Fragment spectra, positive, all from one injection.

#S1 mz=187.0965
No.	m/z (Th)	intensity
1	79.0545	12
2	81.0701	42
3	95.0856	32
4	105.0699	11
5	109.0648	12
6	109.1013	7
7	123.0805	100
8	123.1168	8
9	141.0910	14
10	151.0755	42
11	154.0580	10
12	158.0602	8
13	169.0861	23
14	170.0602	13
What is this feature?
Composition C9H15O4+; not identified further. tR 93 s.
Fragment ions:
- 79.0545 C6H7+
- 81.0701 C6H9+
- 95.0856 C7H11+ loss of C2H4O4
- 105.0699 C8H9+ loss of CH6O4
- 109.0648 C7H9O+ loss of C2H6O3
- 109.1013 C8H13+ loss of CH2O4
- 123.0805 C8H11O+ loss of CH2O2 + H2O
- 141.0910 C8H13O2+ loss of CH2O2
- 151.0755 C9H11O2+ loss of 2 H2O
- 169.0861 C9H13O3+ loss of H2O

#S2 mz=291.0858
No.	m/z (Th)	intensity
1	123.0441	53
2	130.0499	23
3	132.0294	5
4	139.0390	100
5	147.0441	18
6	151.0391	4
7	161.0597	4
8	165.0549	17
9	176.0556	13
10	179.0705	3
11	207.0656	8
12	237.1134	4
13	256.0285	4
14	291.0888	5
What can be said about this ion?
C15H14O6, [M+H]+: epicatechin or an isomer (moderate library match). c1c(C2Oc3cc(O)cc(O)c3CC2O)ccc(O)c1O The spectrum does not separate it from 3`,4,4`,5,7-Pentahydroxyflavan (Oc1cc(O)c2c(c1)OC(c1ccc(O)c(O)c1)CC2O). Belongs to Phenylpropanoids and polyketides / Flavonoids. tR 94 s.
Fragment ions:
- 123.0441 C7H7O2+
- 139.0390 C7H7O3+
- 147.0441 C9H7O2+
- 151.0391 C8H7O3+
- 161.0597 C10H9O2+
- 165.0549 C9H9O3+
- 179.0705 C10H11O3+
- 207.0656 C11H11O4+ loss of C4H4O2
- 291.0888 precursor

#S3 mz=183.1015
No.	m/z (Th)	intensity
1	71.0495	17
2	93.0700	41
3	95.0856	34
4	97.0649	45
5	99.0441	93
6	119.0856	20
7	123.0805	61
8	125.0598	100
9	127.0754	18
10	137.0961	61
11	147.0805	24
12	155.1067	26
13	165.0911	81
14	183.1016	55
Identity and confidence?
Composition C10H15O3+; not identified further. tR 95 s.
Fragment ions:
- 71.0495 C4H7O+
- 93.0700 C7H9+ loss of C3H6O3
- 95.0856 C7H11+ loss of C3H4O3
- 97.0649 C6H9O+ loss of C4H6O2
- 99.0441 C5H7O2+ loss of C5H8O
- 119.0856 C9H11+ loss of CH2O2 + H2O
- 123.0805 C8H11O+ loss of C2H4O2
- 125.0598 C7H9O2+ loss of C3H6O
- 127.0754 C7H11O2+ loss of C3H4O
- 137.0961 C9H13O+ loss of CH2O2
- 147.0805 C10H11O+ loss of 2 H2O
- 155.1067 C9H15O2+ loss of CO
- 165.0911 C10H13O2+ loss of H2O
- 183.1016 precursor

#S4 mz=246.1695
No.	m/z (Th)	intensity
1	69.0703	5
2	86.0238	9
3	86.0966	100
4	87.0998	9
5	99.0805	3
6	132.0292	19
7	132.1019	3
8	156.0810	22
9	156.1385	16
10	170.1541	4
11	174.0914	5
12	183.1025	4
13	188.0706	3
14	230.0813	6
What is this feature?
Composition C12H24NO4+; not identified further. Class: Carboxylic acids and derivatives. tR 95 s.
Fragment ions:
- 69.0703 C5H9+
- 86.0238 C3H4NO2+
- 86.0966 C5H12N+
- 132.0292 C4H6NO4+
- 156.1385 C9H18NO+ loss of C3H6O3
- 170.1541 C10H20NO+ loss of C2H4O3
- 183.1025 C10H15O3+ loss of C2H9NO

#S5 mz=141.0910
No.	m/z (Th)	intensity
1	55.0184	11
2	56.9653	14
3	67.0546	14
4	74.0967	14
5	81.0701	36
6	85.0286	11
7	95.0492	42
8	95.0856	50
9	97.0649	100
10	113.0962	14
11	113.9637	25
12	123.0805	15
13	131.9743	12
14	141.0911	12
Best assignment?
Composition C8H13O2+; not identified further. tR 97 s.
Fragment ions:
- 55.0184 C3H3O+ loss of C5H10O
- 67.0546 C5H7+ loss of C3H6O2
- 81.0701 C6H9+ loss of C2H4O2
- 85.0286 C4H5O2+ loss of C4H8
- 95.0492 C6H7O+ loss of C2H6O
- 95.0856 C7H11+ loss of CH2O2
- 97.0649 C6H9O+ loss of C2H4O
- 113.0962 C7H13O+ loss of CO
- 123.0805 C8H11O+ loss of H2O
- 141.0911 precursor

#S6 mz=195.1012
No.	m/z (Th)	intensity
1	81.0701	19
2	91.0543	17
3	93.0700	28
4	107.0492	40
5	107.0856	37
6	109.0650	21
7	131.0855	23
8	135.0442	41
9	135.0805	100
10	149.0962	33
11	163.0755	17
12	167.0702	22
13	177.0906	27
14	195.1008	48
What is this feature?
The ion is best explained as C11H15O3+. tR 101 s.
Fragment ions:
- 81.0701 C6H9+
- 91.0543 C7H7+
- 93.0700 C7H9+
- 107.0492 C7H7O+ loss of C4H8O2
- 107.0856 C8H11+ loss of C3H4O3
- 109.0650 C7H9O+ loss of C4H6O2
- 131.0855 C10H11+ loss of CH2O2 + H2O
- 135.0442 C8H7O2+ loss of C3H8O
- 135.0805 C9H11O+ loss of C2H4O2
- 149.0962 C10H13O+ loss of CH2O2
- 163.0755 C10H11O2+ loss of CH4O
- 167.0702 C9H11O3+ loss of C2H4
- 177.0906 C11H13O2+ loss of H2O
- 195.1008 precursor

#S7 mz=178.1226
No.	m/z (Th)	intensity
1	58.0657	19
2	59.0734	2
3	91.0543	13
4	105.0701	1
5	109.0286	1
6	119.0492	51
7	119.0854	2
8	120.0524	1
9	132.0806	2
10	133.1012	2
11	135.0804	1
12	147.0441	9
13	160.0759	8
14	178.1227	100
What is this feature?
Composition C11H16NO+; not identified further. tR 102 s.
Chance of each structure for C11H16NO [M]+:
- (2-formylphenyl)methyl-trimethylazanium, C[N+](C)(C)Cc1ccccc1C=O (16%)
- trimethyl(phenacyl)azanium, C[N+](C)(C)CC(=O)c1ccccc1 (9%)
- (3-formylphenyl)methyl-trimethylazanium, C[N+](C)(C)Cc1cccc(C=O)c1 (6%)
- other (69%)
Fragment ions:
- 58.0657 C3H8N+
- 91.0543 C7H7+ loss of C4H9NO
- 119.0492 C8H7O+ loss of C3H9N
- 132.0806 C9H10N+ loss of C2H6O
- 178.1227 precursor

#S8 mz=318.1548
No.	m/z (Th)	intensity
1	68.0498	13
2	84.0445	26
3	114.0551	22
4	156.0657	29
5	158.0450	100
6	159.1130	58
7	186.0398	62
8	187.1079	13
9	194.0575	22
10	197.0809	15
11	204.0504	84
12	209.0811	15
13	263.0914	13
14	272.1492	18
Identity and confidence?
C14H24NO7+; most likely C14H23NO7 as [M+H]+. No structure assigned. Class: Carboxylic acids and derivatives. tR 103 s.
Fragment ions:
- 68.0498 C4H6N+
- 84.0445 C4H6NO+
- 114.0551 C5H8NO2+
- 156.0657 C7H10NO3+
- 158.0450 C6H8NO4+
- 186.0398 C7H8NO5+
- 197.0809 C10H13O4+
- 204.0504 C7H10NO6+
- 209.0811 C11H13O4+
- 272.1492 C13H22NO5+ loss of CH2O2

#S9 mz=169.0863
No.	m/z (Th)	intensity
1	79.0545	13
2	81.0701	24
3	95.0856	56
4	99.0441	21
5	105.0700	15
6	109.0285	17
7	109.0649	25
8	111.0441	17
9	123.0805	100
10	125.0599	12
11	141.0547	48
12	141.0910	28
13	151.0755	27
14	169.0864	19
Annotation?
Composition C9H13O3+; not identified further. tR 105 s.
Fragment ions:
- 79.0545 C6H7+ loss of C3H6O3
- 81.0701 C6H9+ loss of C3H4O3
- 95.0856 C7H11+ loss of C2H2O3
- 99.0441 C5H7O2+ loss of C4H6O
- 105.0700 C8H9+ loss of CH2O2 + H2O
- 109.0285 C6H5O2+ loss of C3H8O
- 109.0649 C7H9O+ loss of C2H4O2
- 111.0441 C6H7O2+ loss of C3H6O
- 123.0805 C8H11O+ loss of CH2O2
- 125.0599 C7H9O2+ loss of C2H4O
- 141.0547 C7H9O3+ loss of C2H4
- 141.0910 C8H13O2+ loss of CO
- 151.0755 C9H11O2+ loss of H2O
- 169.0864 precursor

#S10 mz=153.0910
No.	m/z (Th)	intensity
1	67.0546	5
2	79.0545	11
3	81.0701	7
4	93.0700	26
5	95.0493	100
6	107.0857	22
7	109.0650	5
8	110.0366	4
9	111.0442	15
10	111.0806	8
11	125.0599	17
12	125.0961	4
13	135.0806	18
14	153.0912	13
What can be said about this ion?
Composition C9H13O2+; not identified further. tR 107 s.
Fragment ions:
- 67.0546 C5H7+ loss of C4H6O2
- 79.0545 C6H7+ loss of C3H6O2
- 81.0701 C6H9+ loss of C3H4O2
- 93.0700 C7H9+ loss of C2H4O2
- 95.0493 C6H7O+ loss of C3H6O
- 107.0857 C8H11+ loss of CH2O2
- 109.0650 C7H9O+ loss of C2H4O
- 111.0442 C6H7O2+ loss of C3H6
- 111.0806 C7H11O+ loss of C2H2O
- 125.0599 C7H9O2+ loss of C2H4
- 135.0806 C9H11O+ loss of H2O
- 153.0912 precursor

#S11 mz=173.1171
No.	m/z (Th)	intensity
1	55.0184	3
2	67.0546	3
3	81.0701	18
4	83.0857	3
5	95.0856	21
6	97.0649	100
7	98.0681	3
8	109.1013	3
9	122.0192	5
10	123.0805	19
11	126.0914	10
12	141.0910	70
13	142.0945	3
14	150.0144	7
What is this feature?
C9H17O3+; most likely C9H16O3 as [M+H]+. No structure assigned. tR 107 s.
Chance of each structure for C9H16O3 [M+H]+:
- methyl 3-(oxan-3-yl)propanoate, COC(=O)CCC1CCCOC1 (11%)
- other (89%)
Fragment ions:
- 81.0701 C6H9+ loss of C3H8O3
- 95.0856 C7H11+ loss of C2H6O3
- 97.0649 C6H9O+ loss of C3H8O2
- 123.0805 C8H11O+ loss of CH6O2
- 141.0910 C8H13O2+ loss of CH4O

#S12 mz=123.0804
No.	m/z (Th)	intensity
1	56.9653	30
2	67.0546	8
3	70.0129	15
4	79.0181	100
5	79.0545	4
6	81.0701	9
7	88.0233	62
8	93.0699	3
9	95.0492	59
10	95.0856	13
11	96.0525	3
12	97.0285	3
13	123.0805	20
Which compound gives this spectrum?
C8H11O+; most likely C8H10O as [M+H]+. No structure assigned. tR 108 s.
Chance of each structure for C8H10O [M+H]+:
- 4-Ethylphenol, CCc1ccc(O)cc1 (3%)
- 1-Phenylethanol, CC(O)c1ccccc1 (3%)
- 2-Methylbenzyl alcohol, Cc1ccccc1CO (3%)
- 2,6-Xylenol, Cc1cccc(C)c1O (3%)
- other (88%)
Fragment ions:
- 67.0546 C5H7+ loss of C3H4O
- 79.0181 C5H3O+ loss of C3H8
- 79.0545 C6H7+ loss of C2H4O
- 81.0701 C6H9+ loss of C2H2O
- 95.0492 C6H7O+ loss of C2H4
- 95.0856 C7H11+ loss of CO
- 123.0805 precursor

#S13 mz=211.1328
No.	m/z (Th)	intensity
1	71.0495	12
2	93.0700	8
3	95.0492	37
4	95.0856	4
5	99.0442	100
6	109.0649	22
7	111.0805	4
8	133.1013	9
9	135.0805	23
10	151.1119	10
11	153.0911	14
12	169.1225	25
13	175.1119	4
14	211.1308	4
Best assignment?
Composition C12H19O3+; not identified further. tR 110 s.
Fragment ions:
- 71.0495 C4H7O+
- 93.0700 C7H9+
- 95.0492 C6H7O+
- 95.0856 C7H11+
- 99.0442 C5H7O2+
- 109.0649 C7H9O+
- 135.0805 C9H11O+ loss of C3H8O2
- 151.1119 C10H15O+ loss of C2H4O2
- 153.0911 C9H13O2+ loss of C3H6O
- 169.1225 C10H17O2+ loss of C2H2O
- 175.1119 C12H15O+ loss of 2 H2O
- 211.1308 precursor

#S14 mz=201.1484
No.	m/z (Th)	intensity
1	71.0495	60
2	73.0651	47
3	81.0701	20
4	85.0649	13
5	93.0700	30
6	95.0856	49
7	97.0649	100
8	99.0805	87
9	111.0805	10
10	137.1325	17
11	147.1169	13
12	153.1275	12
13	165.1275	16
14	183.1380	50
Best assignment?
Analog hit: 10-Hydroxydecanoic acid | O=C(O)CCCCCCCCCO | [M+H-H2O]+ | delta +30.0106 | +CH2O. That gives C11H21O3+. The scaffold is a hypothesis. tR 113 s.
Fragment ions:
- 71.0495 C4H7O+
- 73.0651 C4H9O+
- 81.0701 C6H9+
- 85.0649 C5H9O+
- 93.0700 C7H9+
- 95.0856 C7H11+
- 97.0649 C6H9O+
- 99.0805 C6H11O+
- 111.0805 C7H11O+ loss of C4H10O2
- 153.1275 C10H17O+ loss of CH4O2
- 165.1275 C11H17O+ loss of 2 H2O
- 183.1380 C11H19O2+ loss of H2O

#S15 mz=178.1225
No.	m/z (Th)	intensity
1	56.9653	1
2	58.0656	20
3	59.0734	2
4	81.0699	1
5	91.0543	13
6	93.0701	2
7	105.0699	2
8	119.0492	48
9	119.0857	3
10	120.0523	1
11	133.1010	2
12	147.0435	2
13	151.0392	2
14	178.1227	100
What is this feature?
Composition C11H16NO+; not identified further. tR 113 s.
Chance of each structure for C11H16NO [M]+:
- (2-formylphenyl)methyl-trimethylazanium, C[N+](C)(C)Cc1ccccc1C=O (16%)
- trimethyl(phenacyl)azanium, C[N+](C)(C)CC(=O)c1ccccc1 (9%)
- (3-formylphenyl)methyl-trimethylazanium, C[N+](C)(C)Cc1cccc(C=O)c1 (6%)
- other (69%)
Fragment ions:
- 58.0656 C3H8N+
- 91.0543 C7H7+ loss of C4H9NO
- 119.0492 C8H7O+ loss of C3H9N
- 119.0857 C9H11+ loss of C2H5NO
- 178.1227 precursor

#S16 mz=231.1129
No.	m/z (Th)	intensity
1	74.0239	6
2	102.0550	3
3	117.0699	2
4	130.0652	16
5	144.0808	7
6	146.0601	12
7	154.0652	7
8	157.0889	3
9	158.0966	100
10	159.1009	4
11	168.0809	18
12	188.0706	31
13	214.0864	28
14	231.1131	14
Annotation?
C13H14N2O2, seen as [M+H]+. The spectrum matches Tetrahydroharman-3-carboxylic acid, CC1NC(C(=O)O)Cc2c1[nH]c1ccccc21 (MSI level 2). tR 116 s.
Fragment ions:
- 74.0239 C2H4NO2+
- 102.0550 C4H8NO2+
- 130.0652 C9H8N+ indolylmethyl (quinolinium)
- 144.0808 C10H10N+ loss of C3H5NO2
- 146.0601 C9H8NO+ loss of C4H7NO
- 154.0652 C11H8N+ loss of C2H7NO2
- 158.0966 C11H12N+ loss of C2H3NO2
- 168.0809 C12H10N+ loss of CH5NO2
- 188.0706 C11H10NO2+ loss of C2H5N
- 214.0864 C13H12NO2+ loss of NH3
- 231.1131 precursor

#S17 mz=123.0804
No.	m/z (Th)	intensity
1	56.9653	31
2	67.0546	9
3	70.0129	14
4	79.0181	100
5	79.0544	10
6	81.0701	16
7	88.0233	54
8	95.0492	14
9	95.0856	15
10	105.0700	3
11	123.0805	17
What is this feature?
C8H11O+; most likely C8H10O as [M+H]+. No structure assigned. tR 119 s.
Fragment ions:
- 67.0546 C5H7+ loss of C3H4O
- 79.0181 C5H3O+ loss of C3H8
- 79.0544 C6H7+ loss of C2H4O
- 81.0701 C6H9+ loss of C2H2O
- 95.0492 C6H7O+ loss of C2H4
- 95.0856 C7H11+ loss of CO
- 123.0805 precursor

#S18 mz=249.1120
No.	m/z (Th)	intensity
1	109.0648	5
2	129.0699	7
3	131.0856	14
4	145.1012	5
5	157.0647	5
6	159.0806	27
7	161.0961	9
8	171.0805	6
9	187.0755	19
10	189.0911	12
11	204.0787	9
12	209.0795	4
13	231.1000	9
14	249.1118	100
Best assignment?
Composition C14H17O4+; not identified further. tR 122 s.
Fragment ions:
- 109.0648 C7H9O+
- 129.0699 C10H9+
- 131.0856 C10H11+
- 145.1012 C11H13+
- 157.0647 C11H9O+ loss of C3H8O3
- 159.0806 C11H11O+ loss of C3H6O3
- 161.0961 C11H13O+ loss of C3H4O3
- 171.0805 C12H11O+ loss of C2H6O3
- 187.0755 C12H11O2+ loss of C2H6O2
- 189.0911 C12H13O2+ loss of C2H4O2
- 204.0787 C12H12O3+•
- 249.1118 precursor

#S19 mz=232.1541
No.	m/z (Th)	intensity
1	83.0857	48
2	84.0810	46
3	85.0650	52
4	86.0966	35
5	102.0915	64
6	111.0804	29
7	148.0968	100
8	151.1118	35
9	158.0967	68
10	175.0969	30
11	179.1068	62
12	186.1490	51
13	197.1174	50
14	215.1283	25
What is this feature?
Composition C11H22NO4+; not identified further. tR 124 s.
Fragment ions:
- 83.0857 C6H11+
- 85.0650 C5H9O+
- 111.0804 C7H11O+
- 151.1118 C10H15O+ loss of CH7NO3
- 175.0969 C8H15O4+ loss of C3H7N
- 179.1068 C11H15O2+ loss of 2 H2O + NH3
- 186.1490 C10H20NO2+ loss of CH2O2
- 197.1174 C11H17O3+ loss of H2O + NH3
- 215.1283 C11H19O4+ loss of NH3

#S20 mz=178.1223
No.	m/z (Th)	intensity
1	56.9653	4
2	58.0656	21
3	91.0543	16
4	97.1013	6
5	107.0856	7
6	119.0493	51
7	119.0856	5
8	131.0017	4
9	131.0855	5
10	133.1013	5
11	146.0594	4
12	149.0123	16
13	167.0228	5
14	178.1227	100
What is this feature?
Composition C11H16NO+; not identified further. tR 134 s.
Chance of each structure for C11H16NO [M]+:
- (2-formylphenyl)methyl-trimethylazanium, C[N+](C)(C)Cc1ccccc1C=O (16%)
- trimethyl(phenacyl)azanium, C[N+](C)(C)CC(=O)c1ccccc1 (9%)
- (3-formylphenyl)methyl-trimethylazanium, C[N+](C)(C)Cc1cccc(C=O)c1 (6%)
- other (69%)
Fragment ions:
- 58.0656 C3H8N+
- 91.0543 C7H7+ loss of C4H9NO
- 97.1013 C7H13+ loss of C4H3NO
- 107.0856 C8H11+ loss of C3H5NO
- 119.0493 C8H7O+ loss of C3H9N
- 119.0856 C9H11+ loss of C2H5NO
- 131.0855 C10H11+ loss of CH5NO
- 178.1227 precursor

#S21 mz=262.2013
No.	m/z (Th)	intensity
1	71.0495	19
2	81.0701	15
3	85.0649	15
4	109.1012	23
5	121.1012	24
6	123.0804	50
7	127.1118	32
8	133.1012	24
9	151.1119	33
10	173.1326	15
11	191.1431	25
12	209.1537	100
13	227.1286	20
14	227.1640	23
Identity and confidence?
C13H28NO4+; most likely C13H24O4 as [M+NH4]+. No structure assigned. tR 134 s.
Fragment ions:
- 71.0495 C4H7O+
- 81.0701 C6H9+
- 85.0649 C5H9O+
- 109.1012 C8H13+
- 123.0804 C8H11O+
- 127.1118 C8H15O+
- 151.1119 C10H15O+
- 173.1326 C13H17+ loss of H11NO4
- 191.1431 C13H19O+ loss of H9NO3
- 209.1537 C13H21O2+ loss of 2 H2O + NH3
- 227.1640 C13H23O3+ loss of H2O + NH3

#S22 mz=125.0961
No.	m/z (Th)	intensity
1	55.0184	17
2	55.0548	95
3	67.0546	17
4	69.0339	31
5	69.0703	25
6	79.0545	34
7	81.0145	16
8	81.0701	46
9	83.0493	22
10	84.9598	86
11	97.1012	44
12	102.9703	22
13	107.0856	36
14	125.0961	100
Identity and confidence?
Composition C8H13O+; not identified further. May be an in-source fragment. tR 135 s.
Fragment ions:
- 55.0184 C3H3O+ loss of C5H10
- 55.0548 C4H7+ loss of C4H6O
- 67.0546 C5H7+ loss of C3H6O
- 69.0339 C4H5O+ loss of C4H8
- 69.0703 C5H9+ loss of C3H4O
- 79.0545 C6H7+ loss of C2H6O
- 81.0701 C6H9+ loss of C2H4O
- 83.0493 C5H7O+ loss of C3H6
- 97.1012 C7H13+ loss of CO
- 107.0856 C8H11+ loss of H2O

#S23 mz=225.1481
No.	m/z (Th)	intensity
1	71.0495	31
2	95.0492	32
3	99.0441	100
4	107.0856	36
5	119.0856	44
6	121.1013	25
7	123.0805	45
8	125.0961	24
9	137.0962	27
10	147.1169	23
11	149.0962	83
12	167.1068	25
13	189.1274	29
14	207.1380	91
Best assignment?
C13H21O3+; most likely C13H20O3 as [M+H]+. No structure assigned. tR 137 s.
Fragment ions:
- 71.0495 C4H7O+
- 95.0492 C6H7O+
- 99.0441 C5H7O2+
- 107.0856 C8H11+
- 119.0856 C9H11+
- 123.0805 C8H11O+
- 137.0962 C9H13O+ loss of C4H8O2
- 147.1169 C11H15+ loss of C2H6O3
- 149.0962 C10H13O+ loss of C3H8O2
- 167.1068 C10H15O2+ loss of C3H6O
- 189.1274 C13H17O+ loss of 2 H2O
- 207.1380 C13H19O2+ loss of H2O

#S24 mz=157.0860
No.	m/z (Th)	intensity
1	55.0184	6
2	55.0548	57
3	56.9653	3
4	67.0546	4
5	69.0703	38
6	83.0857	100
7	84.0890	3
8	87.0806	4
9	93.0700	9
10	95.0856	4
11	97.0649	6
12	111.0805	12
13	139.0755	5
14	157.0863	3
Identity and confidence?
Composition C8H13O3+; not identified further. tR 138 s.
Fragment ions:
- 55.0184 C3H3O+
- 55.0548 C4H7+
- 69.0703 C5H9+ loss of C3H4O3
- 83.0857 C6H11+ loss of C2H2O3
- 93.0700 C7H9+ loss of CH2O2 + H2O
- 97.0649 C6H9O+ loss of C2H4O2
- 111.0805 C7H11O+ loss of CH2O2
- 139.0755 C8H11O2+ loss of H2O
- 157.0863 precursor

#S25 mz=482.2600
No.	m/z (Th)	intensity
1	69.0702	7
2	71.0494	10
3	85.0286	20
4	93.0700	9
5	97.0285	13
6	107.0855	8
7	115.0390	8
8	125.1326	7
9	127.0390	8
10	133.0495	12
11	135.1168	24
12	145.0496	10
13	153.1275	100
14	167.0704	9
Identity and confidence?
C21H40NO11+; most likely C21H36O11 as [M+NH4]+. No structure assigned. tR 139 s.
Chance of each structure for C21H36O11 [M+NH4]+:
- C=CC1(C)CCC(C(C)(C)OC2OC(COC3OCC(O)(CO)C3O)C(O)C(O)C2O)O1 (13%)
- CC1(C)C2CCC(O)(COC3OC(COC4OCC(O)(CO)C4O)C(O)C(O)C3O)C1C2 (4%)
- CC1(C)OC2(C)CCC1CC2OC1OC(COC2OCC(O)(CO)C2O)C(O)C(O)C1O (4%)
- Linalool oxide D 3-[apiosyl-(1->6)-glucoside], C=CC1(C)CCC(OC2OC(COC3OCC(O)(CO)C3O)C(O)C(O)C2O)C(C)(C)O1 (4%)
- other (75%)
Fragment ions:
- 69.0702 C5H9+
- 71.0494 C4H7O+
- 85.0286 C4H5O2+
- 93.0700 C7H9+
- 97.0285 C5H5O2+
- 107.0855 C8H11+
- 115.0390 C5H7O3+
- 125.1326 C9H17+
- 127.0390 C6H7O3+
- 133.0495 C5H9O4+
- 145.0496 C6H9O4+
- 153.1275 C10H17O+
- 167.0704 C9H11O3+

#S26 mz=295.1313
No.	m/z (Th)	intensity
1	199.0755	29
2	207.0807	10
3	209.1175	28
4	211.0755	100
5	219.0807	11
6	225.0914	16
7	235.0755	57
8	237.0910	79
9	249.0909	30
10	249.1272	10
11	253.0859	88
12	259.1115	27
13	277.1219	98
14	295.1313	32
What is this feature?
Composition C19H19O3+; not identified further. May be an in-source fragment. tR 143 s.
Fragment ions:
- 199.0755 C13H11O2+ loss of C6H8O
- 207.0807 C15H11O+ loss of C4H8O2
- 211.0755 C14H11O2+ loss of C5H8O
- 219.0807 C16H11O+ loss of C3H8O2
- 225.0914 C15H13O2+ loss of C4H6O
- 235.0755 C16H11O2+ loss of C3H8O
- 237.0910 C16H13O2+ loss of C3H6O
- 249.0909 C17H13O2+ loss of C2H6O
- 249.1272 C18H17O+ loss of CH2O2
- 253.0859 C16H13O3+ loss of C3H6
- 259.1115 C19H15O+ loss of 2 H2O
- 277.1219 C19H17O2+ loss of H2O
- 295.1313 precursor

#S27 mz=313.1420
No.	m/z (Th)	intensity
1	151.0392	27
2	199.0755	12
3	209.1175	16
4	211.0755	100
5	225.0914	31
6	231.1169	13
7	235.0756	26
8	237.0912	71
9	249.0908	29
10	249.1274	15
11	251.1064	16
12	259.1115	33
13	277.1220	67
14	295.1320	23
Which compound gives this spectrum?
Composition C19H21O4+; not identified further. May be an in-source fragment. tR 143 s.
Fragment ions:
- 151.0392 C8H7O3+
- 199.0755 C13H11O2+
- 209.1175 C12H17O3+
- 211.0755 C14H11O2+
- 225.0914 C15H13O2+ loss of C4H8O2
- 231.1169 C18H15+ loss of CH6O4
- 235.0756 C16H11O2+ loss of C3H10O2
- 237.0912 C16H13O2+ loss of C3H8O2
- 249.0908 C17H13O2+ loss of C2H8O2
- 249.1274 C18H17O+ loss of CH2O2 + H2O
- 251.1064 C17H15O2+ loss of C2H6O2
- 259.1115 C19H15O+ loss of 3 H2O
- 277.1220 C19H17O2+ loss of 2 H2O
- 295.1320 C19H19O3+ loss of H2O

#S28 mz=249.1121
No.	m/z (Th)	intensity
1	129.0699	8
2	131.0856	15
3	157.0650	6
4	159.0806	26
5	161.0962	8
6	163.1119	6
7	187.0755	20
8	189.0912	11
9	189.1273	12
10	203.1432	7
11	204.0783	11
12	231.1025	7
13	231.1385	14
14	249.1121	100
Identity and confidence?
Composition C14H17O4+; not identified further. tR 147 s.
Fragment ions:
- 129.0699 C10H9+
- 131.0856 C10H11+
- 157.0650 C11H9O+ loss of C3H8O3
- 159.0806 C11H11O+ loss of C3H6O3
- 161.0962 C11H13O+ loss of C3H4O3
- 163.1119 C11H15O+ loss of C3H2O3
- 187.0755 C12H11O2+ loss of C2H6O2
- 189.0912 C12H13O2+ loss of C2H4O2
- 204.0783 C12H12O3+•
- 231.1025 C14H15O3+ loss of H2O
- 249.1121 precursor

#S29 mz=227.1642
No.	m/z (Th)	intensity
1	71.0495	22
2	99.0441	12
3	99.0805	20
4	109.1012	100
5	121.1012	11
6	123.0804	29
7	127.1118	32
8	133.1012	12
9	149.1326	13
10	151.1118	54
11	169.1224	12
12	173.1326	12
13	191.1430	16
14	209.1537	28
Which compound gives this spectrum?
Level 3: related to the [M+H]+ ion of 7-methylidene-10-oxo-4-propan-2-ylundec-5-enoic acid, C=C(C=CC(CCC(=O)O)C(C)C)CCC(C)=O, with -C2H2 (-26.0157 Da). Ion C13H23O3+, neutral C13H22O3. Treat the relationship as a lead only. tR 148 s.
Fragment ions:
- 71.0495 C4H7O+
- 99.0441 C5H7O2+
- 109.1012 C8H13+
- 123.0804 C8H11O+
- 127.1118 C8H15O+
- 149.1326 C11H17+ loss of C2H6O3
- 151.1118 C10H15O+ loss of C3H8O2
- 169.1224 C10H17O2+ loss of C3H6O
- 173.1326 C13H17+ loss of 3 H2O
- 191.1430 C13H19O+ loss of 2 H2O
- 209.1537 C13H21O2+ loss of H2O

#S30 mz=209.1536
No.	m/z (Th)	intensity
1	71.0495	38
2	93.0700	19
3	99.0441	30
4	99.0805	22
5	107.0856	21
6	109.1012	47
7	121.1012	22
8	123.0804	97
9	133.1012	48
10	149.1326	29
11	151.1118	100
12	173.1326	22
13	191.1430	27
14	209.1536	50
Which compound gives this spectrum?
Composition C13H21O2+; not identified further. tR 149 s.
Fragment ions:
- 71.0495 C4H7O+
- 93.0700 C7H9+
- 99.0441 C5H7O2+
- 99.0805 C6H11O+
- 107.0856 C8H11+
- 109.1012 C8H13+
- 123.0804 C8H11O+ loss of C5H10O
- 149.1326 C11H17+ loss of C2H4O2
- 151.1118 C10H15O+ loss of C3H6O
- 173.1326 C13H17+ loss of 2 H2O
- 191.1430 C13H19O+ loss of H2O
- 209.1536 precursor

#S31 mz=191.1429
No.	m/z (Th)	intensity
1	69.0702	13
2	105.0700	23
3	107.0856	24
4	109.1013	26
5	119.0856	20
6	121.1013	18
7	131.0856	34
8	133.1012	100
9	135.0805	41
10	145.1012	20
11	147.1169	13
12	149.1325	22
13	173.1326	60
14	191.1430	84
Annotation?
Composition C13H19O+; not identified further. tR 151 s.
Fragment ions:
- 69.0702 C5H9+
- 105.0700 C8H9+ loss of C5H10O
- 107.0856 C8H11+ loss of C5H8O
- 109.1013 C8H13+ loss of C5H6O
- 119.0856 C9H11+ loss of C4H8O
- 131.0856 C10H11+ loss of C3H8O
- 135.0805 C9H11O+ loss of C4H8
- 145.1012 C11H13+ loss of C2H6O
- 147.1169 C11H15+ loss of C2H4O
- 149.1325 C11H17+ loss of C2H2O
- 173.1326 C13H17+ loss of H2O
- 191.1430 precursor

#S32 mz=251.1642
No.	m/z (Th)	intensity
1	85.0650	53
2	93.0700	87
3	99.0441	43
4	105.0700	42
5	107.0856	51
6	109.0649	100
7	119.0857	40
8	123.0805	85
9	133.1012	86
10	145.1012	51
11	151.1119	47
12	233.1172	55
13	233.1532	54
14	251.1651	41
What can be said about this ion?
Composition C15H23O3+; not identified further. tR 153 s.
Fragment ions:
- 85.0650 C5H9O+
- 93.0700 C7H9+
- 99.0441 C5H7O2+
- 105.0700 C8H9+
- 107.0856 C8H11+
- 109.0649 C7H9O+
- 119.0857 C9H11+
- 123.0805 C8H11O+
- 145.1012 C11H13+
- 151.1119 C10H15O+
- 233.1532 C15H21O2+ loss of H2O
- 251.1651 precursor

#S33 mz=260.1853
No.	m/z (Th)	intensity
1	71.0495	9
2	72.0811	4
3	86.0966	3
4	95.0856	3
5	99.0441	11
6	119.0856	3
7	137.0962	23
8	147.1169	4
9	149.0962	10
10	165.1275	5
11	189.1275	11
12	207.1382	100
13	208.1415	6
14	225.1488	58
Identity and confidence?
C13H26NO4+; most likely C13H22O4 as [M+NH4]+. No structure assigned. tR 159 s.
Fragment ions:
- 71.0495 C4H7O+
- 99.0441 C5H7O2+
- 137.0962 C9H13O+
- 147.1169 C11H15+
- 149.0962 C10H13O+
- 165.1275 C11H17O+ loss of C2H9NO3
- 189.1275 C13H17O+ loss of H9NO3
- 207.1382 C13H19O2+ loss of 2 H2O + NH3
- 225.1488 C13H21O3+ loss of H2O + NH3

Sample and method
Species: Homo sapiens
MS platform: Q Exactive
Extract: ethanol-water (9:1)
Material: feces
Clinical group: healthy
Method: C18 positive ESI, Q Exactive
Study: Amerindians UrbanizationGradient
Tags: feces, urine, skin, urban
Repository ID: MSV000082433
